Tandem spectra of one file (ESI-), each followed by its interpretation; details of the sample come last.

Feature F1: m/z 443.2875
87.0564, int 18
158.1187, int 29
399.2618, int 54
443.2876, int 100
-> C21H39N4O6-; most likely C21H40N4O6 as [M-H]-. No structure assigned. Class: Polypeptides.
Fragment ions: 443.2876 precursor | 399.2618 C19H35N4O5- | 158.1187 C8H16NO2- | 87.0564 C3H7N2O-

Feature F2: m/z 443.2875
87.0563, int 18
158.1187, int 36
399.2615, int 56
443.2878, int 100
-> C21H39N4O6-; most likely C21H40N4O6 as [M-H]-. No structure assigned. Class: Polypeptides.
Fragment ions: 443.2878 precursor | 399.2615 C19H35N4O5- | 158.1187 C8H16NO2- | 87.0563 C3H7N2O-

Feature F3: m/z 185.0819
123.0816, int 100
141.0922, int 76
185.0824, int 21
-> C9H13O4-; most likely C9H14O4 as [M-H]-. No structure assigned.
Fragment ions: 185.0824 precursor | 141.0922 C8H13O2- | 123.0816 C8H11O-
